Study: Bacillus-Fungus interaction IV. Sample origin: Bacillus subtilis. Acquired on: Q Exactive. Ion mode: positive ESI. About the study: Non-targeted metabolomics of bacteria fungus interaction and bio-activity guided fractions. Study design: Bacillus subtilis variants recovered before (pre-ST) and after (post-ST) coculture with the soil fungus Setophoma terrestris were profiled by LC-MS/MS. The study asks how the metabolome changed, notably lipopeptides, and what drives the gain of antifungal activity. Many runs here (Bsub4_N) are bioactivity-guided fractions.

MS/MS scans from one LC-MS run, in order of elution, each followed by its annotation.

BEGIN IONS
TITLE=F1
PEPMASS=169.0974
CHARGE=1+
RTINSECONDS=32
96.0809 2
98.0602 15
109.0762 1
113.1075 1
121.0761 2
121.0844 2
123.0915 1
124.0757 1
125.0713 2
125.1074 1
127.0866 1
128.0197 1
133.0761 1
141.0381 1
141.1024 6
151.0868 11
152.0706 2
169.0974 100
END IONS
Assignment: Composition C8H13N2O2+; not identified further.
Assigned peaks: m/z 169.0974 precursor; m/z 152.0706 C8H10NO2+ (loss of NH3); m/z 151.0868 C8H11N2O+ (loss of H2O); m/z 141.1024 C7H13N2O+ (loss of CO); m/z 133.0761 C8H9N2+ (loss of 2 H2O); m/z 127.0866 C6H11N2O+ (loss of C2H2O); m/z 125.1074 C7H13N2+ (loss of CO2); m/z 125.0713 C6H9N2O+ (loss of C2H4O); m/z 124.0757 C7H10NO+ (loss of CH3NO); m/z 123.0915 C7H11N2+ (loss of CH2O2); m/z 121.0761 C7H9N2+ (loss of CH4O2); m/z 113.1075 C6H13N2+ (loss of C2O2); m/z 109.0762 C6H9N2+ (loss of C2H4O2); m/z 98.0602 C5H8NO+ (loss of C3H5NO); m/z 96.0809 C6H10N+ (loss of C2H3NO2)

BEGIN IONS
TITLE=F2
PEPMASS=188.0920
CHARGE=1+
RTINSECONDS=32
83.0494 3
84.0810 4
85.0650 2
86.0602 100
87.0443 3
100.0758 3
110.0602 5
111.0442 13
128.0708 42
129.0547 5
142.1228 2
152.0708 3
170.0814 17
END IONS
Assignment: Likely formula C8H13NO4 ([M+H]+, ion C8H14NO4+).
Assigned peaks: m/z 170.0814 C8H12NO3+ (loss of H2O); m/z 129.0547 C6H9O3+ (loss of C2H5NO); m/z 128.0708 C6H10NO2+ (loss of C2H4O2); m/z 111.0442 C6H7O2+ (loss of C2H7NO2); m/z 110.0602 C6H8NO+ (loss of C2H6O3); m/z 86.0602 C4H8NO+

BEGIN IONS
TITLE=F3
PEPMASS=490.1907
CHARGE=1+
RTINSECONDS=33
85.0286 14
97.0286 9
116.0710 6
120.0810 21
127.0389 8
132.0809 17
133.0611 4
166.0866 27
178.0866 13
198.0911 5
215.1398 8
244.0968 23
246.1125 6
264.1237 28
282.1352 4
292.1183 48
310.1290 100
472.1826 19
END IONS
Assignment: Likely formula C21H31NO12 ([M+H]+, ion C21H32NO12+). Likely class: Carboxylic acids and derivatives.
Structure candidates for C21H31NO12 [M+H]+, most likely first: O=C(O)C(Cc1ccccc1)NCC1(O)OCC(O)C(OC2OC(CO)C(O)C(O)C2O)C1O, p=24%; O=C(O)C(Cc1ccccc1)NCC1(O)OC(CO)C(OC2OC(CO)C(O)C(O)C2O)C1O (in silico), p=6%; other, p=70%
Assigned peaks: m/z 472.1826 C21H30NO11+ (loss of H2O); m/z 310.1290 C15H20NO6+; m/z 292.1183 C15H18NO5+; m/z 264.1237 C14H18NO4+; m/z 246.1125 C14H16NO3+; m/z 244.0968 C14H14NO3+; m/z 198.0911 C13H12NO+; m/z 178.0866 C10H12NO2+; m/z 166.0866 C9H12NO2+; m/z 132.0809 C9H10N+; m/z 127.0389 C6H7O3+; m/z 120.0810 C8H10N+; m/z 116.0710 C5H10NO2+; m/z 97.0286 C5H5O2+; m/z 85.0286 C4H5O2+

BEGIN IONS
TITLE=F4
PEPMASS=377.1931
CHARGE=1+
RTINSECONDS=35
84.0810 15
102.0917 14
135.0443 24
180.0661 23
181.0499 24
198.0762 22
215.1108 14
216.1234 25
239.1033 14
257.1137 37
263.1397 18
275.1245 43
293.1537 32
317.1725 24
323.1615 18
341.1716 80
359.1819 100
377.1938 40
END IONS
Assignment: Likely formula C16H28N2O8 ([M+H]+, ion C16H29N2O8+).
Assigned peaks: m/z 377.1938 precursor; m/z 359.1819 C16H27N2O7+ (loss of H2O); m/z 341.1716 C16H25N2O6+ (loss of 2 H2O); m/z 323.1615 C16H23N2O5+ (loss of 3 H2O); m/z 317.1725 C14H25N2O6+ (loss of C2H4O2); m/z 275.1245 C11H19N2O6+; m/z 263.1397 C14H19N2O3+; m/z 257.1137 C11H17N2O5+; m/z 216.1234 C10H18NO4+; m/z 198.0762 C9H12NO4+; m/z 181.0499 C9H9O4+; m/z 180.0661 C9H10NO3+; m/z 135.0443 C8H7O2+; m/z 102.0917 C5H12NO+; m/z 84.0810 C5H10N+

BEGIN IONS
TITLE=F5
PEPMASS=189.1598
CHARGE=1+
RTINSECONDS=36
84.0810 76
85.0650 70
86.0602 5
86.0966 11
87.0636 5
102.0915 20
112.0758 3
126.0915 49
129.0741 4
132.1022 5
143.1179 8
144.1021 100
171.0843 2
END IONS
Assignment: Composition C9H21N2O2+; not identified further.
Structure candidates for C9H17NO2 [M+NH4]+, most likely first: N-(4-oxopentyl)butanamide, CCCC(=O)NCCCC(C)=O, p=45%; other, p=55%
Assigned peaks: m/z 144.1021 C7H14NO2+ (loss of C2H7N); m/z 143.1179 C7H15N2O+ (loss of C2H6O); m/z 132.1022 C6H14NO2+ (loss of C3H7N); m/z 126.0915 C7H12NO+ (loss of C2H9NO); m/z 102.0915 C5H12NO+ (loss of C4H9NO); m/z 86.0966 C5H12N+; m/z 86.0602 C4H8NO+; m/z 85.0650 C5H9O+; m/z 84.0810 C5H10N+

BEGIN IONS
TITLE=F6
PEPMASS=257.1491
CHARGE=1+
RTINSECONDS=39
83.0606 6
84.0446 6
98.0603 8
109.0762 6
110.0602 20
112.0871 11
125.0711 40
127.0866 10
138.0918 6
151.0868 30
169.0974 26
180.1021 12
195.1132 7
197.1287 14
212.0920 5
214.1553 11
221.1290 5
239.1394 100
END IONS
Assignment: Best ion formula, uncertain: C12H21N2O4+. Another ion of the same compound would help confirm this.
Assigned peaks: m/z 239.1394 C12H19N2O3+ (loss of H2O); m/z 221.1290 C12H17N2O2+ (loss of 2 H2O); m/z 212.0920 C10H14NO4+ (loss of C2H7N); m/z 197.1287 C10H17N2O2+ (loss of C2H4O2); m/z 195.1132 C10H15N2O2+ (loss of C2H6O2); m/z 180.1021 C10H14NO2+ (loss of C2H7NO2); m/z 169.0974 C8H13N2O2+ (loss of C4H8O2); m/z 151.0868 C8H11N2O+; m/z 138.0918 C8H12NO+; m/z 127.0866 C6H11N2O+; m/z 125.0711 C6H9N2O+; m/z 110.0602 C6H8NO+; m/z 109.0762 C6H9N2+; m/z 98.0603 C5H8NO+; m/z 84.0446 C4H6NO+; m/z 83.0606 C4H7N2+

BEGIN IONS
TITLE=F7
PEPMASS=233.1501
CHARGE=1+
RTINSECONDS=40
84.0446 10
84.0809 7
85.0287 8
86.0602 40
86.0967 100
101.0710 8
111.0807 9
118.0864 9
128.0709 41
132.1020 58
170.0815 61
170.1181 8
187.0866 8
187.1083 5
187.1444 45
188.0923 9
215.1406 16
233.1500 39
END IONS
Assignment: Composition C10H21N2O4+; not identified further.
Assigned peaks: m/z 233.1500 precursor; m/z 215.1406 C10H19N2O3+ (loss of H2O); m/z 188.0923 C8H14NO4+ (loss of C2H7N); m/z 187.1444 C9H19N2O2+ (loss of CH2O2); m/z 187.1083 C8H15N2O3+ (loss of C2H6O); m/z 170.1181 C9H16NO2+ (loss of CH5NO2); m/z 170.0815 C8H12NO3+ (loss of C2H9NO); m/z 132.1020 C6H14NO2+; m/z 128.0709 C6H10NO2+; m/z 118.0864 C5H12NO2+; m/z 111.0807 C7H11O+; m/z 101.0710 C4H9N2O+; m/z 86.0967 C5H12N+; m/z 86.0602 C4H8NO+; m/z 85.0287 C4H5O2+; m/z 84.0809 C5H10N+; m/z 84.0446 C4H6NO+

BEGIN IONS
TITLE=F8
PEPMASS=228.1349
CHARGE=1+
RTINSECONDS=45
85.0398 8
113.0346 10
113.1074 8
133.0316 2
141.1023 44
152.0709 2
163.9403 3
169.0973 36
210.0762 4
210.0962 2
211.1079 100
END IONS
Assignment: Likely formula C10H17N3O3 ([M+H]+, ion C10H18N3O3+).
Structure candidates for C10H17N3O3 [M+H]+, most likely first: Cordycedipeptide A, CCC(C)C1NC(=O)C(CC(N)=O)NC1=O, p=39%; CC(C)CC1NC(=O)C(CC(N)=O)NC1=O, p=20%; other, p=41%
Assigned peaks: m/z 211.1079 C10H15N2O3+ (loss of NH3); m/z 169.0973 C8H13N2O2+ (loss of C2H5NO); m/z 141.1023 C7H13N2O+ (loss of C3H5NO2); m/z 113.1074 C6H13N2+; m/z 113.0346 C4H5N2O2+; m/z 85.0398 C3H5N2O+

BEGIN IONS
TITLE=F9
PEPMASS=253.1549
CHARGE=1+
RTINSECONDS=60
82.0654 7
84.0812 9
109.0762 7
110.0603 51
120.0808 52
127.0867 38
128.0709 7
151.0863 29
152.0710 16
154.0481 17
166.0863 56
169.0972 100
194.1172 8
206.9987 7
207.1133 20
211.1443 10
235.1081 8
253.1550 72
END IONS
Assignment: Composition C13H21N2O3+; not identified further.
Assigned peaks: m/z 253.1550 precursor; m/z 211.1443 C11H19N2O2+ (loss of C2H2O); m/z 207.1133 C11H15N2O2+ (loss of C2H6O); m/z 194.1172 C11H16NO2+ (loss of C2H5NO); m/z 169.0972 C8H13N2O2+ (loss of C5H8O); m/z 166.0863 C9H12NO2+ (loss of C4H9NO); m/z 152.0710 C8H10NO2+; m/z 151.0863 C8H11N2O+; m/z 128.0709 C6H10NO2+; m/z 127.0867 C6H11N2O+; m/z 120.0808 C8H10N+; m/z 110.0603 C6H8NO+; m/z 109.0762 C6H9N2+; m/z 84.0812 C5H10N+; m/z 82.0654 C5H8N+

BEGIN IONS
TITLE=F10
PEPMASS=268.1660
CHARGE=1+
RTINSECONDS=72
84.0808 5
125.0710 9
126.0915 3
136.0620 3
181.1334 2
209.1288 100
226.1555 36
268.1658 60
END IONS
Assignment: Likely formula C13H21N3O3 ([M+H]+, ion C13H22N3O3+). Likely class: Carboxylic acids and derivatives.
Structure candidates for C13H21N3O3 [M+H]+, most likely first: CC(=O)NCCCCC1NC(=O)C2CCCN2C1=O (in silico), p=21%; other, p=79%
Assigned peaks: m/z 268.1658 precursor; m/z 226.1555 C11H20N3O2+ (loss of C2H2O); m/z 209.1288 C11H17N2O2+ (loss of C2H5NO); m/z 125.0710 C6H9N2O+; m/z 84.0808 C5H10N+

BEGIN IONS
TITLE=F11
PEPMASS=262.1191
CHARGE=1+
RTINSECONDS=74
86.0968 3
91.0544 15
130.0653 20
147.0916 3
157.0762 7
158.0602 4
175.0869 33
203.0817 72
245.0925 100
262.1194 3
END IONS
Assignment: Composition C13H16N3O3+; not identified further.
Assigned peaks: m/z 262.1194 precursor; m/z 245.0925 C13H13N2O3+ (loss of NH3); m/z 203.0817 C11H11N2O2+ (loss of C2H5NO); m/z 175.0869 C10H11N2O+ (loss of C3H5NO2); m/z 158.0602 C10H8NO+; m/z 157.0762 C10H9N2+; m/z 130.0653 C9H8N+; m/z 91.0544 C7H7+

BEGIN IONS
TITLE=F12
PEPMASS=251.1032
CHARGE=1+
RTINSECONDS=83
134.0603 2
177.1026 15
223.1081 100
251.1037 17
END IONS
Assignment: Best ion formula, uncertain: C12H15N2O4+.
Assigned peaks: m/z 251.1037 precursor; m/z 223.1081 C11H15N2O3+ (loss of CO); m/z 177.1026 C10H13N2O+ (loss of C2H2O3)

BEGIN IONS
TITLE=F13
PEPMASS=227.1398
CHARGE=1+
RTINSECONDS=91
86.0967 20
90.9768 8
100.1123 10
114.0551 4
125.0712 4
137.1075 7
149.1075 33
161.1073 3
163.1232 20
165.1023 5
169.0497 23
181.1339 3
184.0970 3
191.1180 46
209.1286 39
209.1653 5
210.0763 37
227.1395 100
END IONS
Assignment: Likely formula C11H18N2O3 ([M+H]+, ion C11H19N2O3+).
Structure candidates for C11H18N2O3 [M+H]+, most likely first: Cc1nc(C)c(CC(O)C(O)CO)nc1C (in silico), p=12%; other, p=88%
Assigned peaks: m/z 227.1395 precursor; m/z 209.1286 C11H17N2O2+ (loss of H2O); m/z 191.1180 C11H15N2O+ (loss of 2 H2O); m/z 184.0970 C9H14NO3+ (loss of C2H5N); m/z 181.1339 C10H17N2O+ (loss of CH2O2); m/z 165.1023 C9H13N2O+ (loss of C2H6O2); m/z 163.1232 C10H15N2+ (loss of CH2O2 + H2O); m/z 161.1073 C10H13N2+ (loss of CH6O3); m/z 149.1075 C9H13N2+ (loss of C2H6O3); m/z 137.1075 C8H13N2+ (loss of C3H6O3); m/z 125.0712 C6H9N2O+; m/z 114.0551 C5H8NO2+; m/z 100.1123 C6H14N+; m/z 86.0967 C5H12N+

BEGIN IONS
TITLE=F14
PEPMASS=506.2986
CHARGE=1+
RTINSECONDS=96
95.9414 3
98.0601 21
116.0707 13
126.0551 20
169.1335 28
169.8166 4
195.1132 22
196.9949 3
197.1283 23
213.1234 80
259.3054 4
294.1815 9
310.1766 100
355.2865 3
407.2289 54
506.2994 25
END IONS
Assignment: Likely formula C25H39N5O6 ([M+H]+, ion C25H40N5O6+).
Structure candidates for C25H39N5O6 [M+H]+, most likely first: CC(C)C(N)C(=O)N1CCCC1C(=O)N1CCCC1C(=O)N1CCCC1C(=O)N1CCCC1C(=O)O (in silico), p=20%; other, p=80%
Assigned peaks: m/z 506.2994 precursor; m/z 407.2289 C20H31N4O5+ (loss of C5H9NO); m/z 310.1766 C15H24N3O4+; m/z 294.1815 C15H24N3O3+; m/z 213.1234 C10H17N2O3+; m/z 197.1283 C10H17N2O2+; m/z 195.1132 C10H15N2O2+; m/z 169.1335 C9H17N2O+; m/z 126.0551 C6H8NO2+; m/z 116.0707 C5H10NO2+; m/z 98.0601 C5H8NO+

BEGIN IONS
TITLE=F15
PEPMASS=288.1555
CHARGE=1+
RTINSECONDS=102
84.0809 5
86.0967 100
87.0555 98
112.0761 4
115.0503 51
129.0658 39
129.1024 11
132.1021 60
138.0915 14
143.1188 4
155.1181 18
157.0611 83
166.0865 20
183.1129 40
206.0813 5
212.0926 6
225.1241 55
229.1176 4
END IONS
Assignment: Likely formula C12H21N3O5 ([M+H]+, ion C12H22N3O5+).
Assigned peaks: m/z 229.1176 C10H17N2O4+ (loss of C2H5NO); m/z 225.1241 C11H17N2O3+ (loss of CH5NO2); m/z 212.0926 C10H14NO4+ (loss of C2H8N2O); m/z 206.0813 C11H12NO3+ (loss of CH10N2O2); m/z 183.1129 C9H15N2O2+; m/z 166.0865 C9H12NO2+; m/z 157.0611 C6H9N2O3+; m/z 155.1181 C8H15N2O+; m/z 143.1188 C7H15N2O+; m/z 138.0915 C8H12NO+; m/z 132.1021 C6H14NO2+; m/z 129.1024 C6H13N2O+; m/z 129.0658 C5H9N2O2+; m/z 115.0503 C4H7N2O2+; m/z 87.0555 C3H7N2O+; m/z 86.0967 C5H12N+; m/z 84.0809 C5H10N+

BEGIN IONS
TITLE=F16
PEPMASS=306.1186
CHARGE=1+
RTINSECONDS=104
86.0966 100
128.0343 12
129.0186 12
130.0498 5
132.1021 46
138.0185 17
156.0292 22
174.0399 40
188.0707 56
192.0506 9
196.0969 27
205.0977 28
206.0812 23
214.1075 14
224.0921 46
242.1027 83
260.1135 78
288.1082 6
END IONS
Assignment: Composition C12H20NO8+; not identified further.
Assigned peaks: m/z 288.1082 C12H18NO7+ (loss of H2O); m/z 260.1135 C11H18NO6+ (loss of CH2O2); m/z 242.1027 C11H16NO5+ (loss of CH2O2 + H2O); m/z 224.0921 C11H14NO4+ (loss of CH6O4); m/z 214.1075 C10H16NO4+ (loss of C2H4O4); m/z 206.0812 C11H12NO3+; m/z 196.0969 C10H14NO3+; m/z 192.0506 C6H10NO6+; m/z 188.0707 C11H10NO2+; m/z 174.0399 C6H8NO5+; m/z 156.0292 C6H6NO4+; m/z 138.0185 C6H4NO3+; m/z 132.1021 C6H14NO2+; m/z 130.0498 C5H8NO3+; m/z 129.0186 C5H5O4+; m/z 128.0343 C5H6NO3+; m/z 86.0966 C5H12N+

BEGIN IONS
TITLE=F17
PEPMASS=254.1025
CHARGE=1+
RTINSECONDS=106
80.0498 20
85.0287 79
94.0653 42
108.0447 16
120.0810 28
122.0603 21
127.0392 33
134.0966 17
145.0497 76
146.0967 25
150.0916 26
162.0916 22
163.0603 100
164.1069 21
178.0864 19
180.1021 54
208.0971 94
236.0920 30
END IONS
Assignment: Likely formula C12H15NO5 ([M+H]+, ion C12H16NO5+).
Structure candidates for C12H15NO5 [M+H]+, most likely first: O=Cc1ccc(CO)n1CCCCC(=O)C(=O)O (in silico), p=7%; 2-(2-formylpyrrol-1-yl)heptanedioic acid, O=Cc1cccn1C(CCCCC(=O)O)C(=O)O, p=4%; other, p=89%
Assigned peaks: m/z 236.0920 C12H14NO4+ (loss of H2O); m/z 208.0971 C11H14NO3+ (loss of CH2O2); m/z 180.1021 C10H14NO2+ (loss of C2H2O3); m/z 178.0864 C10H12NO2+ (loss of C2H4O3); m/z 164.1069 C10H14NO+ (loss of C2H2O4); m/z 163.0603 C6H11O5+ (loss of C6H5N); m/z 162.0916 C10H12NO+ (loss of C2H4O4); m/z 150.0916 C9H12NO+; m/z 146.0967 C10H12N+; m/z 145.0497 C6H9O4+; m/z 134.0966 C9H12N+; m/z 127.0392 C6H7O3+; m/z 122.0603 C7H8NO+; m/z 120.0810 C8H10N+; m/z 108.0447 C6H6NO+; m/z 94.0653 C6H8N+; m/z 85.0287 C4H5O2+; m/z 80.0498 C5H6N+

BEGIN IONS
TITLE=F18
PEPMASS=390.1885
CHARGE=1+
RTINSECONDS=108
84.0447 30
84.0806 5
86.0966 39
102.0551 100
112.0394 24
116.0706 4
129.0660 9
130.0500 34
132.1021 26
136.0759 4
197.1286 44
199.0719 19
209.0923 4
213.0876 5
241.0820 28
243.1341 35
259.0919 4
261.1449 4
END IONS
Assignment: Likely formula C16H27N3O8 ([M+H]+, ion C16H28N3O8+).
Assigned peaks: m/z 261.1449 C11H21N2O5+; m/z 243.1341 C11H19N2O4+; m/z 241.0820 C10H13N2O5+; m/z 213.0876 C9H13N2O4+; m/z 199.0719 C8H11N2O4+; m/z 197.1286 C10H17N2O2+; m/z 136.0759 C8H10NO+; m/z 132.1021 C6H14NO2+; m/z 130.0500 C5H8NO3+; m/z 129.0660 C5H9N2O2+; m/z 116.0706 C5H10NO2+; m/z 112.0394 C5H6NO2+; m/z 102.0551 C4H8NO2+; m/z 86.0966 C5H12N+; m/z 84.0806 C5H10N+; m/z 84.0447 C4H6NO+

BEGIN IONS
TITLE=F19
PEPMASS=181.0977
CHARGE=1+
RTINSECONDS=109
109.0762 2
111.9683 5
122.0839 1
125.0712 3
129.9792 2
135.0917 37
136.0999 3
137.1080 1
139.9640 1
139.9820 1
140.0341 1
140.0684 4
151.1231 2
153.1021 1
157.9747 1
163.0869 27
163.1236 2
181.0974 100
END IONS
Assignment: Composition C9H13N2O2+; not identified further.
Assigned peaks: m/z 181.0974 precursor; m/z 163.0869 C9H11N2O+ (loss of H2O); m/z 135.0917 C8H11N2+ (loss of CH2O2); m/z 125.0712 C6H9N2O+ (loss of C3H4O); m/z 109.0762 C6H9N2+ (loss of C3H4O2)

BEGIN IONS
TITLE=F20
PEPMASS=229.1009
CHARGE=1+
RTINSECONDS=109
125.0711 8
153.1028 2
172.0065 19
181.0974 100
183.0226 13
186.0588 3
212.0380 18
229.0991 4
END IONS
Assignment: Likely formula C10H16N2O2S ([M+H]+, ion C10H17N2O2S+).
Structure candidates for C10H16N2O2S [M+H]+, most likely first: cyclo(methionylpropyl), CSCCC1NC(=O)C2CCCN2C1=O, p=34%; other, p=66%
Assigned peaks: m/z 229.0991 precursor; m/z 181.0974 C9H13N2O2+ (loss of CH4S); m/z 125.0711 C6H9N2O+

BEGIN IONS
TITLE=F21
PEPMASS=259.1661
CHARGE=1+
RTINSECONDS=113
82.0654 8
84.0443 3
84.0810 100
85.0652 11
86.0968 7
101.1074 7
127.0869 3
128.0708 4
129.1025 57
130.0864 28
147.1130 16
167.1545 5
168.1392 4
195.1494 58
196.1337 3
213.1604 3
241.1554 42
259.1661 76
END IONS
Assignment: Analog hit: a known compound | CCCC=CC(=O)NC(CCCCN)C(=O)O | [M+H]+ | delta +15.9949 | +O. 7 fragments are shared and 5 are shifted. That gives C12H22N2O4 ([M+H]+). The formula is firmer than the structure.
Assigned peaks: m/z 259.1661 precursor; m/z 241.1554 C12H21N2O3+ (loss of H2O); m/z 213.1604 C11H21N2O2+ (loss of CH2O2); m/z 196.1337 C11H18NO2+ (loss of CH5NO2); m/z 147.1130 C6H15N2O2+; m/z 130.0864 C6H12NO2+; m/z 129.1025 C6H13N2O+; m/z 128.0708 C6H10NO2+; m/z 127.0869 C6H11N2O+; m/z 101.1074 C5H13N2+; m/z 86.0968 C5H12N+; m/z 85.0652 C5H9O+; m/z 84.0810 C5H10N+; m/z 84.0443 C4H6NO+

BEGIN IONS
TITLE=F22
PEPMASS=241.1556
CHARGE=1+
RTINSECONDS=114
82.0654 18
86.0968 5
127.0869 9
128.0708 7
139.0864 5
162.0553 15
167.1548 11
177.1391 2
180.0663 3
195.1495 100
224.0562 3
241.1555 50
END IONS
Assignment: Likely formula C12H20N2O3 ([M+H]+, ion C12H21N2O3+). Likely class: Carboxylic acids and derivatives.
Structure candidates for C12H20N2O3 [M+H]+, most likely first: CCC(C)C(NC(=O)C1=NCCCC1)C(=O)O (in silico), p=13%; CC(C)CC(NC(=O)C1=NCCCC1)C(=O)O (in silico), p=5%; CCC(C)C(NC(=O)C(C)=C1CNC1)C(=O)O, p=3%; other, p=79%
Assigned peaks: m/z 241.1555 precursor; m/z 195.1495 C11H19N2O+ (loss of CH2O2); m/z 167.1548 C10H19N2+ (loss of C2H2O3); m/z 139.0864 C7H11N2O+; m/z 128.0708 C6H10NO2+; m/z 127.0869 C6H11N2O+; m/z 86.0968 C5H12N+; m/z 82.0654 C5H8N+

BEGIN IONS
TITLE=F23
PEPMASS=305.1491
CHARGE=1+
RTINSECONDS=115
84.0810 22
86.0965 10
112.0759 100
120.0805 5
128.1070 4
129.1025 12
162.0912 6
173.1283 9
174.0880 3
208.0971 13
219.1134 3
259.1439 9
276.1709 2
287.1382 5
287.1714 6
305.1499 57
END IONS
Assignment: Likely formula C16H20N2O4 ([M+H]+, ion C16H21N2O4+).
Structure candidates for C16H20N2O4 [M+H]+, most likely first: CC(=O)N1CCCC1C(=O)NC(Cc1ccccc1)C(=O)O, p=22%; CC(=O)NC(Cc1ccccc1)C(=O)N1CCCC1C(=O)O, p=4%; other, p=74%
Assigned peaks: m/z 305.1499 precursor; m/z 287.1382 C16H19N2O3+ (loss of H2O); m/z 259.1439 C15H19N2O2+ (loss of CH2O2); m/z 208.0971 C11H14NO3+ (loss of C5H7NO); m/z 173.1283 C8H17N2O2+; m/z 162.0912 C10H12NO+; m/z 129.1025 C6H13N2O+; m/z 120.0805 C8H10N+; m/z 112.0759 C6H10NO+; m/z 86.0965 C5H12N+; m/z 84.0810 C5H10N+

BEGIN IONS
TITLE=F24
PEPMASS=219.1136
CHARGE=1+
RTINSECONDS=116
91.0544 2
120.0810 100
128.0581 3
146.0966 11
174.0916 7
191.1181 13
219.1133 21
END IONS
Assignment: Composition C12H15N2O2+; not identified further.
Structure candidates for C12H14N2O2 [M+H]+, most likely first: Cyclo(L-Phe-Ala), CC1NC(=O)C(Cc2ccccc2)NC1=O, p=46%; other, p=54%
Assigned peaks: m/z 219.1133 precursor; m/z 191.1181 C11H15N2O+ (loss of CO); m/z 174.0916 C11H12NO+ (loss of CH3NO); m/z 146.0966 C10H12N+ (loss of C2H3NO2); m/z 120.0810 C8H10N+ (loss of C4H5NO2)

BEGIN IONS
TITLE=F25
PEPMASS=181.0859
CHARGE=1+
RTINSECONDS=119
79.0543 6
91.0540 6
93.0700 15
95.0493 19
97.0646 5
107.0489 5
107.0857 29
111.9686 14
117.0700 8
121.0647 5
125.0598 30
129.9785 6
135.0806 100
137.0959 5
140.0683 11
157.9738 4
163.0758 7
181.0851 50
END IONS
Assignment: Composition C10H13O3+; not identified further.
Assigned peaks: m/z 181.0851 precursor; m/z 163.0758 C10H11O2+ (loss of H2O); m/z 137.0959 C9H13O+ (loss of CO2); m/z 135.0806 C9H11O+ (loss of CH2O2); m/z 125.0598 C7H9O2+ (loss of C3H4O); m/z 121.0647 C8H9O+ (loss of C2H4O2); m/z 117.0700 C9H9+ (loss of CH2O2 + H2O); m/z 107.0857 C8H11+ (loss of C2H2O3); m/z 107.0489 C7H7O+ (loss of C3H6O2); m/z 97.0646 C6H9O+ (loss of C4H4O2); m/z 95.0493 C6H7O+ (loss of C4H6O2); m/z 93.0700 C7H9+ (loss of C3H4O3); m/z 91.0540 C7H7+ (loss of C3H6O3); m/z 79.0543 C6H7+

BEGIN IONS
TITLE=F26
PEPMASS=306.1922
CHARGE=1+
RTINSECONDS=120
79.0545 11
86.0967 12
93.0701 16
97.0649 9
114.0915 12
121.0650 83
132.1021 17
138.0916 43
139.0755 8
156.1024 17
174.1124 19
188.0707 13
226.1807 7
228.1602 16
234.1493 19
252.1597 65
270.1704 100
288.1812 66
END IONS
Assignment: Likely formula C14H27NO6 ([M+H]+, ion C14H28NO6+).
Assigned peaks: m/z 288.1812 C14H26NO5+ (loss of H2O); m/z 270.1704 C14H24NO4+ (loss of 2 H2O); m/z 252.1597 C14H22NO3+ (loss of 3 H2O); m/z 234.1493 C14H20NO2+ (loss of H8O4); m/z 228.1602 C12H22NO3+ (loss of C2H6O3); m/z 226.1807 C13H24NO2+ (loss of CH4O4); m/z 174.1124 C8H16NO3+; m/z 156.1024 C8H14NO2+; m/z 139.0755 C8H11O2+; m/z 138.0916 C8H12NO+; m/z 132.1021 C6H14NO2+; m/z 121.0650 C8H9O+; m/z 114.0915 C6H12NO+; m/z 97.0649 C6H9O+; m/z 93.0701 C7H9+; m/z 86.0967 C5H12N+; m/z 79.0545 C6H7+

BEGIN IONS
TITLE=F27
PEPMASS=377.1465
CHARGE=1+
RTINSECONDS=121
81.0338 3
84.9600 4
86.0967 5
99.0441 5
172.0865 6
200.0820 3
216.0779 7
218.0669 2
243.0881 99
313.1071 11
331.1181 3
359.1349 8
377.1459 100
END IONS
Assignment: Formula C17H20N4O6, ion [M+H]+. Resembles Riboflavin (Cc1cc2nc3c(=O)[nH]c(=O)nc-3n(CC(O)C(O)C(O)CO)c2cc1C) but not peak for peak; possibly an isomer.
Assigned peaks: m/z 377.1459 precursor; m/z 359.1349 C17H19N4O5+ (loss of H2O); m/z 216.0779 C11H10N3O2+; m/z 200.0820 C11H10N3O+; m/z 172.0865 C10H10N3+; m/z 99.0441 C5H7O2+; m/z 81.0338 C5H5O+

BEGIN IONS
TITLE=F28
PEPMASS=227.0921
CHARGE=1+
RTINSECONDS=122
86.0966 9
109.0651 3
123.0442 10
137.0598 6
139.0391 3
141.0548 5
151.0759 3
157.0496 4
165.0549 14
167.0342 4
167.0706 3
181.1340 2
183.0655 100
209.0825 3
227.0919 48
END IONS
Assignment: Likely formula C11H14O5 ([M+H]+, ion C11H15O5+).
Structure candidates for C11H14O5 [M+H]+, most likely first: pyrenocine B, COc1cc(=O)oc(C)c1C(=O)CC(C)O, p=28%; Isochlamydosporol, COc1cc(=O)oc2c1C(O)OC(C)C2C, p=9%; other, p=63%
Assigned peaks: m/z 227.0919 precursor; m/z 183.0655 C9H11O4+ (loss of C2H4O); m/z 167.0342 C8H7O4+ (loss of C3H8O); m/z 165.0549 C9H9O3+ (loss of C2H6O2); m/z 141.0548 C7H9O3+ (loss of C4H6O2); m/z 137.0598 C8H9O2+ (loss of C3H6O3); m/z 123.0442 C7H7O2+

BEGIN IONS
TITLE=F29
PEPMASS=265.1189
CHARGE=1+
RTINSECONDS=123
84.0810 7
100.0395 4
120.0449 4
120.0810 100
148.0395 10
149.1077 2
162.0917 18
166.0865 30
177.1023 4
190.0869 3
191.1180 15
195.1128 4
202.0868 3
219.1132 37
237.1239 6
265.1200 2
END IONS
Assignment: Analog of N-acetylphenylalanine (CC(=O)NC(Cc1ccccc1)C(=O)O); mass difference +57.0215, +C2H3NO. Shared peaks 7, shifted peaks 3. That gives C13H16N2O4 ([M+H]+). The link is tentative.
Assigned peaks: m/z 265.1200 precursor; m/z 219.1132 C12H15N2O2+ (loss of CH2O2); m/z 190.0869 C11H12NO2+ (loss of C2H5NO2); m/z 177.1023 C10H13N2O+ (loss of C3H4O3); m/z 166.0865 C9H12NO2+ (loss of C4H5NO2); m/z 162.0917 C10H12NO+; m/z 120.0810 C8H10N+; m/z 120.0449 C7H6NO+; m/z 100.0395 C4H6NO2+
